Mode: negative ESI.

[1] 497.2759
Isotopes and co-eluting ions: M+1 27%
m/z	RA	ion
59.013	9	C2H3O2-
71.013	20	C3H3O2-
72.993	11	C2HO3-
75.008	100	C2H3O3-
85.029	73	C4H5O2-
87.008	8	C3H3O3-
95.013	10	C5H3O2-
112.985	18
113.024	48	C5H5O3-
497.274	50	C26H41O9- precursor
Interpretation: The ion is C26H41O9-. Confidence 0.96. It comes off at 8.5 min. Collision energy 35.

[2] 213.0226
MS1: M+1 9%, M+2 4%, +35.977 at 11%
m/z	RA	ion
79.957	38
80.965	5	HO3S-
116.995	5
132.057	3
133.065	100	C9H9O- (loss of SO3)
152.995	2
213.022	6	C9H9O4S- precursor
Interpretation: C9H9O4S-; most likely C9H10O4S as [M-H]-. No structure assigned. Likely class: Organic sulfuric acids and derivatives. Confidence 0.99. It comes off at 8.6 min. Collision energy 35.
Structure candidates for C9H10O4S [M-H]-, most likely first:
  (4-prop-1-enylphenyl) hydrogen sulfate, CC=Cc1ccc(OS(=O)(=O)O)cc1 (in silico) (0.13)
  other (0.87)

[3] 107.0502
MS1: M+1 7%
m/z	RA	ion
41.003	1	C2HO- (loss of C5H6)
58.994	1
92.026	1	C6H4O-•
107.050	100	C7H7O- precursor
Interpretation: The ion is C7H7O-. Confidence 1.00. It comes off at 8.6 min. Collision energy 35.

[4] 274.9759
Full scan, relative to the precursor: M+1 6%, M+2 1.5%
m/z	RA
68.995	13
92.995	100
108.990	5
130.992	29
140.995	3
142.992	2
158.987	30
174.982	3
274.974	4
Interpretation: No confident match or formula. It comes off at 8.9 min. Collision energy 35.

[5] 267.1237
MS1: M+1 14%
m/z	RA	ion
97.065	6	C6H9O-
107.050	14	C7H7O-
116.995	4
140.995	8
163.112	9	C11H15O-
177.128	8	C12H17O- (loss of C2H2O4)
178.992	7
179.143	96	C12H19O- (loss of C2O4)
223.133	100	C13H19O3- (loss of CO2)
267.123	9	C14H19O5- precursor
Interpretation: C14H19O5-; most likely C14H20O5 as [M-H]-. No structure assigned. Confidence 0.92. It comes off at 9.0 min. Collision energy 35.
Structure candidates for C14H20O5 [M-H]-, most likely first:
  CCCCCc1oc(CCC(=O)O)c(C(=O)O)c1C (0.43)
  2-(2-carboxyethyl)-4,5-dipropylfuran-3-carboxylic acid, CCCc1oc(CCC(=O)O)c(C(=O)O)c1CCC (0.04)
  other (0.53)

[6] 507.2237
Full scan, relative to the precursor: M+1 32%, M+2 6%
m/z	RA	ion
59.014	8	C2H3O2-
71.014	7	C3H3O2-
75.008	11	C2H3O3-
85.029	8	C4H5O2-
113.024	15	C5H5O3-
281.248	7
282.251	9
287.201	100	C19H27O2-
331.191	15
507.223	16	C26H35O10- precursor
Interpretation: C26H35O10-; most likely C26H36O10 as [M-H]-. No structure assigned. Confidence 0.98. It comes off at 9.0 min. Collision energy 35.

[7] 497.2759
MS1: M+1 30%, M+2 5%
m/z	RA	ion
59.014	34	C2H3O2-
71.014	61	C3H3O2-
72.993	21	C2HO3-
75.008	94	C2H3O3-
85.029	93	C4H5O2-
87.008	32	C3H3O3-
95.014	17	C5H3O2-
113.024	100	C5H5O3-
321.243	70	C20H33O3-
497.274	57	C26H41O9- precursor
Interpretation: C26H41O9-; most likely C26H42O9 as [M-H]-. No structure assigned. Confidence 0.94. It comes off at 9.1 min. Collision energy 35.

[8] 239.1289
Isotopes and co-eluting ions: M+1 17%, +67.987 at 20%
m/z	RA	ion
92.995	26
96.959	36
101.060	22	C5H9O2-
102.956	16
104.995	17
111.081	16	C7H11O-
139.039	28	C7H7O3-
154.063	48	C8H10O3-•
178.993	17
195.138	100	C12H19O2- (loss of CO2)
Interpretation: C13H19O4-; most likely C13H20O4 as [M-H]-. No structure assigned. Confidence 0.95. It comes off at 9.2 min. Collision energy 35.

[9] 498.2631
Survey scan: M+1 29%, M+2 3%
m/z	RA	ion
59.013	7	C2H3O2-
78.959	25	O3P-
140.011	19	C2H7NO4P-
196.037	46	C5H11NO5P-
203.180	6	C15H23-
214.048	13	C5H13NO6P-
257.226	28	C19H29-
301.216	100	C20H29O2-
302.220	5
498.261	17	C25H41NO7P- precursor
Interpretation: [M-H]- of LPE 20:5, C25H42NO7P (rule-based lipid annotation). Double-bond position and branching are not determined. It comes off at 9.5 min. Collision energy 35.

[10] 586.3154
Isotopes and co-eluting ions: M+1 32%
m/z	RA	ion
78.959	27	O3P-
152.995	11	C3H6O5P-
224.068	38	C7H15NO5P-
225.072	13
242.079	10	C7H17NO6P-
257.226	15	C19H29-
258.230	28
301.216	49	C20H29O2-
302.220	100
527.296	48
Interpretation: [M+HCOO]- of LPC 20:5, C28H48NO7P (rule-based lipid annotation). It comes off at 9.7 min. Collision energy 35.

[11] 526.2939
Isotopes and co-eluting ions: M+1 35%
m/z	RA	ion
78.959	35	O3P-
152.995	7	C3H6O5P-
168.042	20	C4H11NO4P-
203.180	5	C15H23-
224.068	37	C7H15NO5P-
242.079	10	C7H17NO6P-
257.226	24	C19H29-
301.216	100	C20H29O2-
466.329	18
526.292	18	C27H45NO7P- precursor
Interpretation: The ion is C27H45NO7P-. Likely class: Glycerophospholipids. Confidence 0.99. It comes off at 9.7 min. Collision energy 35.

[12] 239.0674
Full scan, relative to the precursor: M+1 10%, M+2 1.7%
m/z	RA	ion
45.993	23
123.032	14	C6H5NO2-•
150.055	8	C8H8NO2- (loss of C2H3NO3)
151.076	18	C9H11O2- (loss of CN2O3)
164.071	7	C9H10NO2- (loss of CHNO3)
177.042	11	C9H7NO3-•
178.050	6	C9H8NO3- (loss of CH3NO2)
179.071	10
207.040	59	C9H7N2O4- (loss of CH4O)
239.066	100	C10H11N2O5- precursor
Interpretation: The ion is C10H11N2O5-. Confidence 1.00. It comes off at 9.8 min. Collision energy 35.

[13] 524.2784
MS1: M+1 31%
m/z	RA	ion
78.959	45	O3P-
140.011	29	C2H7NO4P-
152.995	11	C3H6O5P-
196.037	83	C5H11NO5P-
214.048	23	C5H13NO6P-
229.195	10	C17H25-
283.242	56	C21H31-
327.232	100	C22H31O2-
328.235	5
524.277	28	C27H43NO7P- precursor
Interpretation: Level 3: LPE 22:6 | C27H44NO7P | [M-H]-. It comes off at 9.8 min. Collision energy 35.

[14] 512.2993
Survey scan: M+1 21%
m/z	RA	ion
78.959	3
224.068	8	C7H15NO5P-
227.201	100	C14H27O2-
228.204	3
452.277	12	C21H43NO7P- (loss of C2H4O2)
Interpretation: Level 3: LPC 14:0 | C22H46NO7P | [M+HCOO]-. It comes off at 9.8 min. Collision energy 35.

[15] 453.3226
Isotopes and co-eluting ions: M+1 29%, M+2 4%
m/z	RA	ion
97.065	25	C6H9O-
99.081	14	C6H11O-
137.060	14	C8H9O2-
141.091	11	C8H13O2-
143.071	62	C7H11O3-
155.071	21	C8H11O3-
173.081	24	C8H13O4-
191.143	11	C13H19O-
435.311	20
453.321	100	C26H45O6- precursor
Interpretation: C26H45O6-; most likely C26H46O6 as [M-H]-. No structure assigned. Confidence 0.99. It comes off at 9.9 min. Collision energy 35.

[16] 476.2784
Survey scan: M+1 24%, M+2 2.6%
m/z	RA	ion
78.959	9	O3P-
140.011	5	C2H7NO4P-
196.037	15	C5H11NO5P-
214.048	3
279.232	100	C18H31O2-
280.235	6
476.277	7	C23H43NO7P- precursor
Interpretation: Fragments are those of a lysophosphatidylethanolamine. Mass fits LPE 18:2, C23H44NO7P, as [M-H]-. It comes off at 9.9 min. Collision energy 35.

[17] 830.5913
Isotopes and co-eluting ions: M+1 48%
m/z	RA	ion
78.959	4	O3P-
168.042	5	C4H11NO4P-
224.068	3
279.232	100	C18H31O2-
280.235	3
281.247	19	C18H33O2-
283.263	38	C18H35O2-
305.248	3
306.251	3
770.568	14	C43H81NO8P- (loss of C2H4O2)
Interpretation: Fragments are those of a phosphatidylcholine. Mass fits PC 36:2, C44H84NO8P, as [M+HCOO]-. It comes off at 10.0 min. Collision energy 35.

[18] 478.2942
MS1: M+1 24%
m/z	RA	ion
78.959	7	O3P-
147.920	3
149.936	2
152.995	2
168.042	3
224.068	10	C7H15NO5P-
253.216	100	C16H29O2-
254.220	5
478.292	5	C23H45NO7P- precursor
Interpretation: C23H45NO7P-; most likely C23H46NO7P as [M-H]-. No structure assigned. Likely class: Glycerophospholipids. Confidence 0.98. It comes off at 10.0 min. Collision energy 35.
Structure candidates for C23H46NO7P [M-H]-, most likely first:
  CCCCCCC=CCCCCCCCC(=O)OCC(O)COP(=O)(O)OCCN(C)C (in silico) (0.15)
  other (0.85)

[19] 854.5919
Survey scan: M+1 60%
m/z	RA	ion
78.959	8	O3P-
168.042	10	C4H11NO4P-
224.068	6	C7H15NO5P-
259.242	9	C19H31-
281.247	12	C18H33O2-
283.263	68	C18H35O2-
303.232	100	C20H31O2-
305.247	24	C20H33O2-
331.263	8	C22H35O2-
794.568	24	C45H81NO8P- (loss of C2H4O2)
Interpretation: Head-group and chain ions give phosphatidylcholine: PC 18:0_20:4, C46H84NO8P, [M+HCOO]-. Double-bond positions are not determined. It comes off at 10.0 min. Collision energy 35.

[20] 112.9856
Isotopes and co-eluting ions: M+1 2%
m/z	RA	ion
44.998	53
68.995	100	CF3- (loss of CO2)
Interpretation: The ion is C2F3O2-. Likely class: Carboxylic acids and derivatives. May be an in-source fragment. Confidence 0.98. It comes off at 10.0 min. Collision energy 35.

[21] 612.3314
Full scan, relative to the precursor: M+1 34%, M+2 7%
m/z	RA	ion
78.959	43	O3P-
168.043	17	C4H11NO4P-
224.069	67	C7H15NO5P-
225.072	20
242.080	17
283.242	29	C21H31-
284.246	51
327.233	45
328.236	100
553.312	81
Interpretation: lysophosphatidylcholine; LPC 22:6; C30H50NO7P; [M+HCOO]-. It comes off at 10.0 min. Collision energy 35.

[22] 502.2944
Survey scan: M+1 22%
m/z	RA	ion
78.959	9	O3P-
140.011	6	C2H7NO4P-
152.995	3
196.037	19	C5H11NO5P-
214.048	3
305.248	100	C20H33O2-
306.251	4
502.294	9	C25H45NO7P- precursor
Interpretation: Lipid: LPE 20:3 (C25H46NO7P, [M-H]-). The chain is known only by its carbons and double bonds. It comes off at 10.1 min. Collision energy 35.

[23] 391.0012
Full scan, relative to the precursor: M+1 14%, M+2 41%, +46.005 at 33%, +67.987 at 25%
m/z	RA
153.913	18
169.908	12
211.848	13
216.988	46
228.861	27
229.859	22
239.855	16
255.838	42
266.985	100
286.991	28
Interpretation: No confident match or formula. It comes off at 10.1 min. Collision energy 35.

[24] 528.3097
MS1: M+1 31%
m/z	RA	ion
78.959	19	O3P-
152.995	5	C3H6O5P-
168.042	8	C4H11NO4P-
205.195	4
224.068	28	C7H15NO5P-
242.079	8	C7H17NO6P-
259.242	11	C19H31-
303.232	100	C20H31O2-
304.235	5
528.308	12	C27H47NO7P- precursor
Interpretation: The ion is C27H47NO7P-. Likely class: Glycerophospholipids. Confidence 1.00. It comes off at 10.1 min. Collision energy 35.

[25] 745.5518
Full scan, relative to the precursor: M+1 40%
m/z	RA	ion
78.959	91	O3P-
168.042	100	C4H11NO4P-
255.232	17	C16H31O2-
256.235	10
279.232	3
280.235	3
281.247	33	C18H33O2-
282.251	27
685.527	41	C38H74N2O6P- (loss of C2H4O2)
745.555	4	C40H78N2O8P- precursor
Interpretation: sphingomyelin; SM 34:2;O2; C39H77N2O6P; [M+HCOO]-. It comes off at 10.1 min. Collision energy 35.

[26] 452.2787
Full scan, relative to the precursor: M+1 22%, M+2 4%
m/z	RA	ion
78.959	8	O3P-
140.011	5	C2H7NO4P-
196.037	13	C5H11NO5P-
214.048	2
255.232	100	C16H31O2-
256.235	6
452.277	6	C21H43NO7P- precursor
Interpretation: LPE 16:0, C21H44NO7P, [M-H]-; lysophosphatidylethanolamine by its class-specific fragments. It comes off at 10.2 min. Collision energy 35.

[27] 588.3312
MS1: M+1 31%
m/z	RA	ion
78.959	9	O3P-
152.995	5	C3H6O5P-
168.042	6	C4H11NO4P-
205.195	2
224.068	21	C7H15NO5P-
242.079	6	C7H17NO6P-
255.232	3
259.242	9	C19H31-
303.232	100	C20H31O2-
528.308	23	C27H47NO7P- (loss of C2H4O2)
Interpretation: lysophosphatidylcholine; LPC 20:4; C28H50NO7P; [M+HCOO]-. The chain is known only by its carbons and double bonds. It comes off at 10.2 min. Collision energy 35.

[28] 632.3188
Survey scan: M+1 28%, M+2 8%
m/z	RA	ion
68.995	2
112.985	100	C2H2NaO4-
279.231	4	C18H31O2-
Interpretation: The ion is C28H52NNaO11P-. This ion alone may not settle the call. Confidence 0.96. It comes off at 10.3 min. Collision energy 35.

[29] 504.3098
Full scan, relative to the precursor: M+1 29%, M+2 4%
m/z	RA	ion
78.959	7	O3P-
152.995	2
168.042	4
224.068	12	C7H15NO5P-
242.079	2
279.232	100	C18H31O2-
280.235	4
504.308	7	C25H47NO7P- precursor
Interpretation: The ion is C25H47NO7P-. Likely class: Glycerophospholipids. Confidence 1.00. It comes off at 10.3 min. Collision energy 35.

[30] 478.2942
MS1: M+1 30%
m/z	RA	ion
78.959	8	O3P-
140.011	5	C2H7NO4P-
196.037	14	C5H11NO5P-
214.048	2
253.216	2
281.247	100	C18H33O2-
282.251	5
478.292	7	C23H45NO7P- precursor
Interpretation: [M-H]- of LPE 18:1, C23H46NO7P (rule-based lipid annotation). Double-bond position and branching are not determined. It comes off at 10.3 min. Collision energy 35.

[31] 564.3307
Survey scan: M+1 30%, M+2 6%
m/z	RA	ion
78.959	4	O3P-
152.995	2
168.042	2
224.068	11	C7H15NO5P-
242.079	2
279.232	100	C18H31O2-
280.235	2
504.308	15	C25H47NO7P- (loss of C2H4O2)
Interpretation: [M+HCOO]- of LPC 18:2, C26H50NO7P (rule-based lipid annotation). It comes off at 10.3 min. Collision energy 35.

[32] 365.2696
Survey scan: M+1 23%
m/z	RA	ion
59.013	17	C2H3O2-
83.050	8	C5H7O-
97.065	9	C6H9O-
109.065	12	C7H9O-
141.091	7	C8H13O2-
249.221	12	C17H29O-
303.268	20	C21H35O- (loss of CH2O3)
321.279	96	C21H37O2- (loss of CO2)
347.258	11	C22H35O3- (loss of H2O)
365.268	100	C22H37O4- precursor
Interpretation: C22H37O4-; most likely C22H38O4 as [M-H]-. No structure assigned. Confidence 0.98. It comes off at 10.3 min. Collision energy 35.

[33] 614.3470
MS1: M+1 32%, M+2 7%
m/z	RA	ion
78.959	13	O3P-
152.995	6	C3H6O5P-
168.042	6	C4H11NO4P-
224.069	24	C7H15NO5P-
242.079	6	C7H17NO6P-
281.247	2
285.258	9	C21H33-
329.248	100
554.325	27
Interpretation: lysophosphatidylcholine; LPC 22:5; C30H52NO7P; [M+HCOO]-. It comes off at 10.4 min. Collision energy 35.

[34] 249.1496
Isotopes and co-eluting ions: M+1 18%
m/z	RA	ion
44.998	12	CHO2-
68.995	6
92.995	12
112.985	8
116.995	19
140.995	4
189.128	4	C13H17O- (loss of C2H4O2)
205.159	100	C14H21O- (loss of CO2)
228.989	6
249.149	90	C15H21O3- precursor
Interpretation: C15H21O3-; most likely C15H22O3 as [M-H]-. No structure assigned. Confidence 0.98. It comes off at 10.4 min. Collision energy 35.

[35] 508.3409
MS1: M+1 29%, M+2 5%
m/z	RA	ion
78.959	7	O3P-
152.995	2
168.042	3
224.068	11	C7H15NO5P-
242.079	2
283.263	100	C18H35O2-
284.266	5
508.339	8	C25H51NO7P- precursor
Interpretation: The ion is C25H51NO7P-. Likely class: Glycerophospholipids. Confidence 1.00. It comes off at 10.4 min. Collision energy 35.

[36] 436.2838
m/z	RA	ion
78.959	100	O3P-
122.001	5	C2H5NO3P-
140.011	57	C2H7NO4P-
152.995	10	C3H6O5P-
196.037	67	C5H11NO5P-
239.237	47	C16H31O-
252.988	12
272.994	16
293.001	8
436.282	25	C21H43NO6P- precursor
Interpretation: The ion is C21H43NO6P-. Likely class: Glycerophospholipids. Confidence 1.00. It comes off at 10.4 min. Collision energy 35.

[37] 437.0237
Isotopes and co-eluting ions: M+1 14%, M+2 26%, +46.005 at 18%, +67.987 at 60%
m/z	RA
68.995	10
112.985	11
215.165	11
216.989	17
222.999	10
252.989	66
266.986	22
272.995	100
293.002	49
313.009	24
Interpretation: No annotation. It comes off at 11.0 min. Collision energy 35.

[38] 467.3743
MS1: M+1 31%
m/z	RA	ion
57.034	2	C3H5O-
141.128	9	C9H17O-
263.237	26	C18H31O-
281.247	7	C18H33O2-
307.227	4	C19H31O3-
405.373	6	C27H49O2- (loss of CH2O3)
423.383	8	C27H51O3- (loss of CO2)
449.362	41	C28H49O4- (loss of H2O)
450.366	4
467.373	100	C28H51O5- precursor
Interpretation: C28H51O5-; most likely C28H52O5 as [M-H]-. No structure assigned. Confidence 0.98. It comes off at 11.2 min. Collision energy 35.

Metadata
Species: Homo sapiens
Acquired on: Thermo Orbitrap Fusion Lumos Tribrid
Sample metadata: treatment: CD19 CAR T cell therapy; clinical group: leukemia, long-term responder to CD19 CAR T therapy; material: bone marrow serum; method: reversed-phase negative; time: day 28 after CAR T infusion; outcome: Long-term responders
Study: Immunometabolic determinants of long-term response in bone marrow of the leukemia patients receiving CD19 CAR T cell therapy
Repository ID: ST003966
